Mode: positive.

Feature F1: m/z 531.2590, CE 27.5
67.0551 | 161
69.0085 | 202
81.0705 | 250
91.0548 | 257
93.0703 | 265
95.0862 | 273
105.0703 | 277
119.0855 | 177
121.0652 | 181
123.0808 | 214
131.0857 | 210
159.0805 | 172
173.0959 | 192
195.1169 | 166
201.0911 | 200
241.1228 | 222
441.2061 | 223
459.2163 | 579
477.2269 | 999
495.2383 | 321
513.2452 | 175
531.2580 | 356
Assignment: Composition C29H39O9+; not identified further. (p = 0.99).
Peak formulas, by exact mass: 67.0551: C5H7+; 81.0705: C6H9+; 91.0548: C7H7+; 93.0703: C7H9+; 95.0862: C7H11+; 105.0703: C8H9+; 119.0855: C9H11+; 121.0652: C8H9O+; 123.0808: C8H11O+; 131.0857: C10H11+; 159.0805: C11H11O+; 173.0959: C12H13O+; 195.1169: C15H15+; 201.0911: C13H13O2+; 241.1228: C16H17O2+; 441.2061: C29H29O4+ (loss of H10O5); 459.2163: C29H31O5+ (loss of H8O4); 477.2269: C29H33O6+ (loss of 3 H2O); 495.2383: C29H35O7+ (loss of 2 H2O); 531.2580: precursor

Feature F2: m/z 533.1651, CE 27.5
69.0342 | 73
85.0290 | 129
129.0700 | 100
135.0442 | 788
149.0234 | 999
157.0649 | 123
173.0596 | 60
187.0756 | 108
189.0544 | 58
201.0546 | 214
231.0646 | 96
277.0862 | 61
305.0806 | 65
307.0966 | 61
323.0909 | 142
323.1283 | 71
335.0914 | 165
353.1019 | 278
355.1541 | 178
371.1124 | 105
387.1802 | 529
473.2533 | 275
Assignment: C26H29O12+; most likely C26H28O12 as [M+H]+. No structure assigned. (p = 0.94).
Possible structures for C26H28O12 [M+H]+ (probability): OCC1OC(OC2OC(c3ccc4c(c3)OCO4)C3COC(c4ccc5c(c4)OCO5)C23)C(O)C(O)C1O 23%; Sesaminol glucoside, OCC1OC(Oc2cc3c(cc2C2OCC4C(c5ccc6c(c5)OCO6)OCC24)OCO3)C(O)C(O)C1O 5%; none of these 72%
Peak formulas, by exact mass: 69.0342: C4H5O+; 85.0290: C4H5O2+; 129.0700: C10H9+; 135.0442: C8H7O2+; 149.0234: C8H5O3+; 157.0649: C11H9O+; 173.0596: C11H9O2+; 187.0756: C12H11O2+; 189.0544: C11H9O3+; 201.0546: C12H9O3+; 231.0646: C13H11O4+; 277.0862: C18H13O3+; 305.0806: C19H13O4+; 307.0966: C19H15O4+; 323.0909: C19H15O5+; 323.1283: C20H19O4+; 335.0914: C20H15O5+; 353.1019: C20H17O6+; 355.1541: C21H23O5+; 371.1124: C20H19O7+; 387.1802: C22H27O6+

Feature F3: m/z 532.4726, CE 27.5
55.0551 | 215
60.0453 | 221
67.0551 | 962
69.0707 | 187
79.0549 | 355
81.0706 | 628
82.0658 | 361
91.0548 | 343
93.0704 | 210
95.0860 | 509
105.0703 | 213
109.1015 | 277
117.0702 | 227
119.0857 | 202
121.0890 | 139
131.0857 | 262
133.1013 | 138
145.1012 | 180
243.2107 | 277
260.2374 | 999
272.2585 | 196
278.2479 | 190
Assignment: Composition C34H62NO3+; not identified further. (p = 0.96).
Peak formulas, by exact mass: 55.0551: C4H7+; 60.0453: C2H6NO+; 67.0551: C5H7+; 69.0707: C5H9+; 79.0549: C6H7+; 81.0706: C6H9+; 82.0658: C5H8N+; 91.0548: C7H7+; 93.0704: C7H9+; 95.0860: C7H11+; 105.0703: C8H9+; 109.1015: C8H13+; 117.0702: C9H9+; 119.0857: C9H11+; 121.0890: C8H11N+•; 131.0857: C10H11+; 133.1013: C10H13+; 145.1012: C11H13+; 243.2107: C18H27+; 260.2374: C18H30N+; 272.2585: C16H34NO2+; 278.2479: C18H32NO+

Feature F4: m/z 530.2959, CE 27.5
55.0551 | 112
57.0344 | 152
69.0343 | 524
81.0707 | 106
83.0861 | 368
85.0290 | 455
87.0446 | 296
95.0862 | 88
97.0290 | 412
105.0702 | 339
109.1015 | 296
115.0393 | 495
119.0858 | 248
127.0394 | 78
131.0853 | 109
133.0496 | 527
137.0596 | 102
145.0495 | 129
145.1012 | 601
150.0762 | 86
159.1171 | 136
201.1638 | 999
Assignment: C26H44NO10+; most likely C26H40O10 as [M+NH4]+. No structure assigned. (p = 0.94).
Peak formulas, by exact mass: 55.0551: C4H7+; 57.0344: C3H5O+; 69.0343: C4H5O+; 81.0707: C6H9+; 83.0861: C6H11+; 85.0290: C4H5O2+; 87.0446: C4H7O2+; 95.0862: C7H11+; 97.0290: C5H5O2+; 105.0702: C8H9+; 109.1015: C8H13+; 115.0393: C5H7O3+; 119.0858: C9H11+; 127.0394: C6H7O3+; 131.0853: C10H11+; 133.0496: C5H9O4+; 137.0596: C8H9O2+; 145.0495: C6H9O4+; 145.1012: C11H13+; 150.0762: C5H12NO4+; 159.1171: C12H15+; 201.1638: C15H21+

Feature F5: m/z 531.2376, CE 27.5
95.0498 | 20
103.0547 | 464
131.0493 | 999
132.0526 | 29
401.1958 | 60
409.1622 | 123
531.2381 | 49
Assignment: Composition C32H35O7+; not identified further. (p = 0.95).
Peak formulas, by exact mass: 103.0547: C8H7+; 131.0493: C9H7O+; 401.1958: C23H29O6+; 531.2381: precursor

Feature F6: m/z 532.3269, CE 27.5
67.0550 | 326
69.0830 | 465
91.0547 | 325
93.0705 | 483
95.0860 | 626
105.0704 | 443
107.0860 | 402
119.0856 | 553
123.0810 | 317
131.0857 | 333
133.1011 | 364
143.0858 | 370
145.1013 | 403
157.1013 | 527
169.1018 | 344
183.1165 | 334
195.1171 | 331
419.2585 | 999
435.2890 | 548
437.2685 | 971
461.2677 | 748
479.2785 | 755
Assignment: C30H46NO7+; most likely C30H42O7 as [M+NH4]+. No structure assigned. (p = 0.98).
Peak formulas, by exact mass: 67.0550: C5H7+; 91.0547: C7H7+; 93.0705: C7H9+; 95.0860: C7H11+; 105.0704: C8H9+; 107.0860: C8H11+; 119.0856: C9H11+; 123.0810: C8H11O+; 131.0857: C10H11+; 133.1011: C10H13+; 143.0858: C11H11+; 145.1013: C11H13+; 157.1013: C12H13+; 169.1018: C13H13+; 183.1165: C14H15+; 195.1171: C15H15+; 419.2585: C28H35O3+; 435.2890: C29H39O3+ (loss of CH7NO4); 437.2685: C28H37O4+ (loss of C2H9NO3); 479.2785: C30H39O5+ (loss of 2 H2O + NH3)

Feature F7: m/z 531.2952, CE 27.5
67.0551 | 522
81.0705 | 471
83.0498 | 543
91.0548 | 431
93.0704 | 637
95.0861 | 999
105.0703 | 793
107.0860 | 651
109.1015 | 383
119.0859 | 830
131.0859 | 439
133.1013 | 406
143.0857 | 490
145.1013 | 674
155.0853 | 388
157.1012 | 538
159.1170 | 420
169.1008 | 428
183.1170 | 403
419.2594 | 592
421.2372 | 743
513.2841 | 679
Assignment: Composition C30H43O8+; not identified further. (p = 1.00).
Peak formulas, by exact mass: 67.0551: C5H7+; 81.0705: C6H9+; 83.0498: C5H7O+; 91.0548: C7H7+; 93.0704: C7H9+; 95.0861: C7H11+; 105.0703: C8H9+; 107.0860: C8H11+; 109.1015: C8H13+; 119.0859: C9H11+; 131.0859: C10H11+; 133.1013: C10H13+; 143.0857: C11H11+; 145.1013: C11H13+; 155.0853: C12H11+; 157.1012: C12H13+; 159.1170: C12H15+; 169.1008: C13H13+; 183.1170: C14H15+; 419.2594: C28H35O3+; 421.2372: C27H33O4+; 513.2841: C30H41O7+ (loss of H2O)

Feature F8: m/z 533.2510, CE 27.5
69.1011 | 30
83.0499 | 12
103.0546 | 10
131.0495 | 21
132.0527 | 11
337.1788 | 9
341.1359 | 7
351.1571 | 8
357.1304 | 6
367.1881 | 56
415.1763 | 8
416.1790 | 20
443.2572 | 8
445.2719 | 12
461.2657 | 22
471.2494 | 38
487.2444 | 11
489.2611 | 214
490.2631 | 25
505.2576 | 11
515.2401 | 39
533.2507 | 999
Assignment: C30H38NaO7+; most likely C30H38O7 as [M+Na]+. No structure assigned. (p = 0.96).
Peak formulas, by exact mass: 83.0499: C5H7O+; 103.0546: C8H7+; 131.0495: C9H7O+; 337.1788: C20H26NaO3+; 367.1881: C21H28NaO4+; 445.2719: C28H38NaO3+ (loss of C2O4); 461.2657: C28H38NaO4+ (loss of C2O3); 489.2611: C29H38NaO5+ (loss of CO2); 505.2576: C29H38NaO6+ (loss of CO); 515.2401: C30H36NaO6+ (loss of H2O); 533.2507: precursor

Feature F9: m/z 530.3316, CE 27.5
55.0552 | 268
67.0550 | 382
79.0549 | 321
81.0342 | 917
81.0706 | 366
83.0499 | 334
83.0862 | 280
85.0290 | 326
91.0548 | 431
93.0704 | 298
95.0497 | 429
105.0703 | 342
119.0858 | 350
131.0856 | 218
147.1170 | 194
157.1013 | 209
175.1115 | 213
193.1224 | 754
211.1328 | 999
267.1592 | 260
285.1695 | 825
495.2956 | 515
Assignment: C27H48NO9+; most likely C27H44O9 as [M+NH4]+. No structure assigned. (p = 0.97).
Peak formulas, by exact mass: 55.0552: C4H7+; 67.0550: C5H7+; 79.0549: C6H7+; 81.0342: C5H5O+; 81.0706: C6H9+; 83.0499: C5H7O+; 83.0862: C6H11+; 85.0290: C4H5O2+; 91.0548: C7H7+; 93.0704: C7H9+; 95.0497: C6H7O+; 105.0703: C8H9+; 119.0858: C9H11+; 131.0856: C10H11+; 147.1170: C11H15+; 157.1013: C12H13+; 175.1115: C12H15O+; 193.1224: C12H17O2+; 211.1328: C12H19O3+; 267.1592: C15H23O4+; 285.1695: C15H25O5+; 495.2956: C27H43O8+ (loss of H2O + NH3)

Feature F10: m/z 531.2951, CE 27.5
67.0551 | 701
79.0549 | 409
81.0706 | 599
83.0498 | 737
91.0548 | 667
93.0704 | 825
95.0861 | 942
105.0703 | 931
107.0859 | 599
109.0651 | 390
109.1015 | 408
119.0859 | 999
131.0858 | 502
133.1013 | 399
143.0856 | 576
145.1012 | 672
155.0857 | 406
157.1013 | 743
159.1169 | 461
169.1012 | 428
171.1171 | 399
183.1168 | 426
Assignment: Composition C30H43O8+; not identified further. (p = 1.00).
Peak formulas, by exact mass: 67.0551: C5H7+; 79.0549: C6H7+; 81.0706: C6H9+; 83.0498: C5H7O+; 91.0548: C7H7+; 93.0704: C7H9+; 95.0861: C7H11+; 105.0703: C8H9+; 107.0859: C8H11+; 109.0651: C7H9O+; 109.1015: C8H13+; 119.0859: C9H11+; 131.0858: C10H11+; 133.1013: C10H13+; 143.0856: C11H11+; 145.1012: C11H13+; 155.0857: C12H11+; 157.1013: C12H13+; 159.1169: C12H15+; 169.1012: C13H13+; 171.1171: C13H15+; 183.1168: C14H15+

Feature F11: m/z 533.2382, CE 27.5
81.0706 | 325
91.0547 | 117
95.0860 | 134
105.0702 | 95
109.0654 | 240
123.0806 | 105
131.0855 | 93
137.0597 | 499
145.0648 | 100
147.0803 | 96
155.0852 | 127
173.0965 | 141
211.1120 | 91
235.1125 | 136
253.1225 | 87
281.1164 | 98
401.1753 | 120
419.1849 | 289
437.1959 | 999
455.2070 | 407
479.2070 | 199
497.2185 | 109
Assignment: C28H37O10+; most likely C28H36O10 as [M+H]+. No structure assigned. (p = 0.93).
Possible structures for C28H36O10 [M+H]+ (probability): Kadcoccilactone J, CC1=CC(C2OC34C(O)CC5(O)CC67OC(=O)CC6OC(C)(C)C7CC(O)C5C35OC5CC4C2C)OC1=O 19%; Wuweizidilactone H, CC1=CC2(CC(C)C3CC4OC45C4C(O)CC6C(C)(C)OC7CC(=O)OC76CC4(O)CC(O)C35O2)OC1=O 5%; none of these 76%
Peak formulas, by exact mass: 81.0706: C6H9+; 91.0547: C7H7+; 95.0860: C7H11+; 105.0702: C8H9+; 109.0654: C7H9O+; 123.0806: C8H11O+; 131.0855: C10H11+; 137.0597: C8H9O2+; 145.0648: C10H9O+; 147.0803: C10H11O+; 155.0852: C12H11+; 173.0965: C12H13O+; 211.1120: C15H15O+; 235.1125: C17H15O+; 253.1225: C17H17O2+; 401.1753: C26H25O4+; 419.1849: C26H27O5+; 437.1959: C26H29O6+ (loss of C2H8O4); 455.2070: C26H31O7+ (loss of C2H6O3); 479.2070: C28H31O7+ (loss of 3 H2O); 497.2185: C28H33O8+ (loss of 2 H2O)

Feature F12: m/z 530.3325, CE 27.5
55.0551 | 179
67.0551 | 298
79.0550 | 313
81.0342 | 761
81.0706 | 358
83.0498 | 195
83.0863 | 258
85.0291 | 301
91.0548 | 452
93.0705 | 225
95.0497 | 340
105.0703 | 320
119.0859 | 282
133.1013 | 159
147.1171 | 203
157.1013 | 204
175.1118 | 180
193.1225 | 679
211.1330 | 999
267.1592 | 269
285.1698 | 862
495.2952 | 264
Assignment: C27H48NO9+; most likely C27H44O9 as [M+NH4]+. No structure assigned. (p = 0.97).
Peak formulas, by exact mass: 55.0551: C4H7+; 67.0551: C5H7+; 79.0550: C6H7+; 81.0342: C5H5O+; 81.0706: C6H9+; 83.0498: C5H7O+; 83.0863: C6H11+; 85.0291: C4H5O2+; 91.0548: C7H7+; 93.0705: C7H9+; 95.0497: C6H7O+; 105.0703: C8H9+; 119.0859: C9H11+; 133.1013: C10H13+; 147.1171: C11H15+; 157.1013: C12H13+; 175.1118: C12H15O+; 193.1225: C12H17O2+; 211.1330: C12H19O3+; 267.1592: C15H23O4+; 285.1698: C15H25O5+; 495.2952: C27H43O8+ (loss of H2O + NH3)

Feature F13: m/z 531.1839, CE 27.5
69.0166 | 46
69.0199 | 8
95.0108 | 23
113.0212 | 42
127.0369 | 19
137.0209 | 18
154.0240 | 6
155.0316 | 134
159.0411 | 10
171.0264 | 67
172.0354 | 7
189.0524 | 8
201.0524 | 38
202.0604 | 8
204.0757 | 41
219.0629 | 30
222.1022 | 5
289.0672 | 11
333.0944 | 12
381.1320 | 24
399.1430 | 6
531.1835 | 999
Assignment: C25H32NaO11+; most likely C25H32O11 as [M+Na]+. No structure assigned. (p = 0.99).
Peak formulas, by exact mass: 95.0108: C3H4NaO2+; 113.0212: C3H6NaO3+; 127.0369: C4H8NaO3+; 137.0209: C5H6NaO3+; 155.0316: C5H8NaO4+; 159.0411: C8H8NaO2+; 171.0264: C5H8NaO5+; 189.0524: C9H10NaO3+; 201.0524: C10H10NaO3+; 204.0757: C10H13NaO3+•; 219.0629: C10H12NaO4+; 333.0944: C15H18NaO7+; 381.1320: C20H22NaO6+; 399.1430: C20H24NaO7+; 531.1835: precursor

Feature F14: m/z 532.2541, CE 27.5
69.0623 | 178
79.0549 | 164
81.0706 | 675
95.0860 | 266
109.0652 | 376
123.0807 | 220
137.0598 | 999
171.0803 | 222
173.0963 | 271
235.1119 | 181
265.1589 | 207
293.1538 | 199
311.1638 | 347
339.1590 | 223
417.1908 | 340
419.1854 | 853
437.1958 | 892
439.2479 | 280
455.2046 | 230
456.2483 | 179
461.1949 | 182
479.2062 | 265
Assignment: C28H38NO9+; most likely C28H34O9 as [M+NH4]+. No structure assigned. (p = 0.97).
Peak formulas, by exact mass: 79.0549: C6H7+; 81.0706: C6H9+; 95.0860: C7H11+; 109.0652: C7H9O+; 123.0807: C8H11O+; 137.0598: C8H9O2+; 171.0803: C12H11O+; 173.0963: C12H13O+; 235.1119: C17H15O+; 265.1589: C19H21O+; 293.1538: C20H21O2+; 311.1638: C20H23O3+; 339.1590: C21H23O4+; 417.1908: C23H29O7+; 419.1854: C26H27O5+; 437.1958: C26H29O6+ (loss of C2H9NO3); 439.2479: C27H35O5+ (loss of CH3NO4); 479.2062: C28H31O7+ (loss of 2 H2O + NH3)

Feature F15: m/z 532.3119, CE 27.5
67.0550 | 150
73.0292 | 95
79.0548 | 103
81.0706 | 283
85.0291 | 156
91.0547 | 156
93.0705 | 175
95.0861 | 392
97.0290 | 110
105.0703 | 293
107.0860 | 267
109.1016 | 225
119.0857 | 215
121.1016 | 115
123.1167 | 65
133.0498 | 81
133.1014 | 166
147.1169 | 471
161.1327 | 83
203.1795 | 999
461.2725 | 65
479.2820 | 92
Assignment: C26H46NO10+; most likely C26H42O10 as [M+NH4]+. No structure assigned. Class: Prenol lipids. (p = 0.94).
Peak formulas, by exact mass: 67.0550: C5H7+; 73.0292: C3H5O2+; 79.0548: C6H7+; 81.0706: C6H9+; 85.0291: C4H5O2+; 91.0547: C7H7+; 93.0705: C7H9+; 95.0861: C7H11+; 97.0290: C5H5O2+; 105.0703: C8H9+; 107.0860: C8H11+; 109.1016: C8H13+; 119.0857: C9H11+; 121.1016: C9H13+; 123.1167: C9H15+; 133.0498: C5H9O4+; 133.1014: C10H13+; 147.1169: C11H15+; 161.1327: C12H17+; 203.1795: C15H23+

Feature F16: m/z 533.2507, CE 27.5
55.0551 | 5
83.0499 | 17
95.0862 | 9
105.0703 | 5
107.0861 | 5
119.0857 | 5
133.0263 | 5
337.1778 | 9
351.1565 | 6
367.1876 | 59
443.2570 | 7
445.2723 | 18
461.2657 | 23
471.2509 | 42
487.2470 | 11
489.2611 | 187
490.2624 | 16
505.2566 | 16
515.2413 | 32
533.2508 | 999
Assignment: C30H38NaO7+; most likely C30H38O7 as [M+Na]+. No structure assigned. (p = 0.98).
Peak formulas, by exact mass: 83.0499: C5H7O+; 95.0862: C7H11+; 337.1778: C20H26NaO3+; 367.1876: C21H28NaO4+; 445.2723: C28H38NaO3+ (loss of C2O4); 461.2657: C28H38NaO4+ (loss of C2O3); 471.2509: C29H36NaO4+ (loss of CH2O3); 487.2470: C29H36NaO5+ (loss of CH2O2); 489.2611: C29H38NaO5+ (loss of CO2); 505.2566: C29H38NaO6+ (loss of CO); 515.2413: C30H36NaO6+ (loss of H2O); 533.2508: precursor

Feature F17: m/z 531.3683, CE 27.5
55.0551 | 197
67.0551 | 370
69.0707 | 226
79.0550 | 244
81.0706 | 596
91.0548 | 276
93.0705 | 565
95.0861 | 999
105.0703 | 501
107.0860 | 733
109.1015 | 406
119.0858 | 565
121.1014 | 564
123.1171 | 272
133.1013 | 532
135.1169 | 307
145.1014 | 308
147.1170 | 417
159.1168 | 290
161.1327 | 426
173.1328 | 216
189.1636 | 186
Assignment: Composition C32H51O6+; not identified further. (p = 0.99).
Peak formulas, by exact mass: 55.0551: C4H7+; 67.0551: C5H7+; 69.0707: C5H9+; 79.0550: C6H7+; 81.0706: C6H9+; 91.0548: C7H7+; 93.0705: C7H9+; 95.0861: C7H11+; 105.0703: C8H9+; 107.0860: C8H11+; 109.1015: C8H13+; 119.0858: C9H11+; 121.1014: C9H13+; 123.1171: C9H15+; 133.1013: C10H13+; 135.1169: C10H15+; 145.1014: C11H13+; 147.1170: C11H15+; 159.1168: C12H15+; 161.1327: C12H17+; 173.1328: C13H17+; 189.1636: C14H21+

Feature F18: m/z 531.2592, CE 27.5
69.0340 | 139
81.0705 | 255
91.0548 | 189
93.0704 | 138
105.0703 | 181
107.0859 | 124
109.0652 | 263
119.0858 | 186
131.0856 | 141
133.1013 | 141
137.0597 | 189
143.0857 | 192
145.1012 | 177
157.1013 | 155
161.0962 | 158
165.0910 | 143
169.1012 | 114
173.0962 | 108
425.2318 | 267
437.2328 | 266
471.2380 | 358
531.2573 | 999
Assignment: Composition C29H39O9+; not identified further. (p = 1.00).
Peak formulas, by exact mass: 69.0340: C4H5O+; 81.0705: C6H9+; 91.0548: C7H7+; 93.0704: C7H9+; 105.0703: C8H9+; 107.0859: C8H11+; 109.0652: C7H9O+; 119.0858: C9H11+; 131.0856: C10H11+; 133.1013: C10H13+; 137.0597: C8H9O2+; 143.0857: C11H11+; 145.1012: C11H13+; 157.1013: C12H13+; 161.0962: C11H13O+; 165.0910: C10H13O2+; 169.1012: C13H13+; 173.0962: C12H13O+; 425.2318: C26H33O5+; 437.2328: C27H33O5+ (loss of C2H6O4); 471.2380: C27H35O7+ (loss of C2H4O2); 531.2573: precursor

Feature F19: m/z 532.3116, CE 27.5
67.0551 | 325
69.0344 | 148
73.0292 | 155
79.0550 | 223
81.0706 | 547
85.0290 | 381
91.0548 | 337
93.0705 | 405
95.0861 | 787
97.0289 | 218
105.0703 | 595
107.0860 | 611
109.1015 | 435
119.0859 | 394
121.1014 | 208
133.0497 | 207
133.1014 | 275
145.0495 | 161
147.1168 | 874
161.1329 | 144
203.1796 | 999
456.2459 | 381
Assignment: C26H46NO10+; most likely C26H42O10 as [M+NH4]+. No structure assigned. Class: Prenol lipids. (p = 0.93).
Peak formulas, by exact mass: 67.0551: C5H7+; 69.0344: C4H5O+; 73.0292: C3H5O2+; 79.0550: C6H7+; 81.0706: C6H9+; 85.0290: C4H5O2+; 91.0548: C7H7+; 93.0705: C7H9+; 95.0861: C7H11+; 97.0289: C5H5O2+; 105.0703: C8H9+; 107.0860: C8H11+; 109.1015: C8H13+; 119.0859: C9H11+; 121.1014: C9H13+; 133.0497: C5H9O4+; 133.1014: C10H13+; 145.0495: C6H9O4+; 147.1168: C11H15+; 161.1329: C12H17+; 203.1796: C15H23+

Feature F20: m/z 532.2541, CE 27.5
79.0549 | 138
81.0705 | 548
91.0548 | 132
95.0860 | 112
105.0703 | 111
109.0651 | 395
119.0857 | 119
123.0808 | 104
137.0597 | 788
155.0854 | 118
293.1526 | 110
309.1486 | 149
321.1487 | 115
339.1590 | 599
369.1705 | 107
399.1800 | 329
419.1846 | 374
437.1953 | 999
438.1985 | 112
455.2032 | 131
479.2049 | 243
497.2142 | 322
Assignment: C28H38NO9+; most likely C28H34O9 as [M+NH4]+. No structure assigned. (p = 0.98).
Peak formulas, by exact mass: 79.0549: C6H7+; 81.0705: C6H9+; 91.0548: C7H7+; 95.0860: C7H11+; 105.0703: C8H9+; 109.0651: C7H9O+; 119.0857: C9H11+; 123.0808: C8H11O+; 137.0597: C8H9O2+; 155.0854: C12H11+; 309.1486: C20H21O3+; 321.1487: C21H21O3+; 339.1590: C21H23O4+; 369.1705: C22H25O5+; 399.1800: C23H27O6+; 437.1953: C26H29O6+ (loss of C2H9NO3)

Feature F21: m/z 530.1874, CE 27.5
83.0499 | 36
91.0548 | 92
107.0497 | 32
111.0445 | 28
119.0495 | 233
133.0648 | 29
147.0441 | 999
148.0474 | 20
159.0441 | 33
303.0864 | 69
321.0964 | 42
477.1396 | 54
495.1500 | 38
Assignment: Composition C23H32NO13+; not identified further. (p = 0.99).
Peak formulas, by exact mass: 91.0548: C7H7+; 119.0495: C8H7O+; 147.0441: C9H7O2+; 303.0864: C16H15O6+; 321.0964: C16H17O7+; 477.1396: C23H25O11+ (loss of 2 H2O + NH3)

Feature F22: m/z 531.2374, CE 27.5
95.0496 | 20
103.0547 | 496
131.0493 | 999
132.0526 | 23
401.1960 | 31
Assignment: Composition C32H35O7+; not identified further. (p = 0.95).
Peak formulas, by exact mass: 103.0547: C8H7+; 131.0493: C9H7O+

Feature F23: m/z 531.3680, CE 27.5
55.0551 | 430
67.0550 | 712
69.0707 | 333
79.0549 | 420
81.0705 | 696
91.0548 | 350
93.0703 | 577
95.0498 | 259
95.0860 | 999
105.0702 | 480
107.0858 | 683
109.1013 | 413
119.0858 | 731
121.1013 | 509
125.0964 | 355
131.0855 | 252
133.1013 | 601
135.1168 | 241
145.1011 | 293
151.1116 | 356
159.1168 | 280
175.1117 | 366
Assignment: Composition C32H51O6+; not identified further. (p = 0.99).
Peak formulas, by exact mass: 55.0551: C4H7+; 67.0550: C5H7+; 69.0707: C5H9+; 79.0549: C6H7+; 81.0705: C6H9+; 91.0548: C7H7+; 93.0703: C7H9+; 95.0498: C6H7O+; 95.0860: C7H11+; 105.0702: C8H9+; 107.0858: C8H11+; 109.1013: C8H13+; 119.0858: C9H11+; 121.1013: C9H13+; 125.0964: C8H13O+; 131.0855: C10H11+; 133.1013: C10H13+; 135.1168: C10H15+; 145.1011: C11H13+; 151.1116: C10H15O+; 159.1168: C12H15+; 175.1117: C12H15O+

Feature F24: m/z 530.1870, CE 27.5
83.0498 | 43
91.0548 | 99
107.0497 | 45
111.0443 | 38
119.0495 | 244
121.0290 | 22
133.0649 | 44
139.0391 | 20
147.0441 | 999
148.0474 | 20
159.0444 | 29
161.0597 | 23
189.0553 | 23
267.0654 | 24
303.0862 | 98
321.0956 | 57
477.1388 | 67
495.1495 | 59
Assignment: C23H32NO13+; most likely C23H28O13 as [M+NH4]+. No structure assigned. (p = 0.98).
Peak formulas, by exact mass: 83.0498: C5H7O+; 91.0548: C7H7+; 107.0497: C7H7O+; 119.0495: C8H7O+; 133.0649: C9H9O+; 147.0441: C9H7O2+; 303.0862: C16H15O6+; 477.1388: C23H25O11+ (loss of 2 H2O + NH3); 495.1495: C23H27O12+ (loss of H2O + NH3)

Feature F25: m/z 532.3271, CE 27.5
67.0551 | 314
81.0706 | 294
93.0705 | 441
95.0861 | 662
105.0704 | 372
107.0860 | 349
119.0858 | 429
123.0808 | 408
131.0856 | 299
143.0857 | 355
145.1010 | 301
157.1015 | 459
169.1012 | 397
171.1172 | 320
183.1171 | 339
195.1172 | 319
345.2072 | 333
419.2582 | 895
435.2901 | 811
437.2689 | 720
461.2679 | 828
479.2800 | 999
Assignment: C30H46NO7+; most likely C30H42O7 as [M+NH4]+. No structure assigned. (p = 0.99).
Peak formulas, by exact mass: 67.0551: C5H7+; 81.0706: C6H9+; 93.0705: C7H9+; 95.0861: C7H11+; 105.0704: C8H9+; 107.0860: C8H11+; 119.0858: C9H11+; 123.0808: C8H11O+; 131.0856: C10H11+; 143.0857: C11H11+; 145.1010: C11H13+; 157.1015: C12H13+; 169.1012: C13H13+; 171.1172: C13H15+; 183.1171: C14H15+; 195.1172: C15H15+; 345.2072: C21H29O4+; 419.2582: C28H35O3+; 435.2901: C29H39O3+ (loss of CH7NO4); 437.2689: C28H37O4+ (loss of C2H9NO3); 479.2800: C30H39O5+ (loss of 2 H2O + NH3)

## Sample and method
Species named by the depositors: Schisandra chinensis
Acquired on: Q Exactive
Title: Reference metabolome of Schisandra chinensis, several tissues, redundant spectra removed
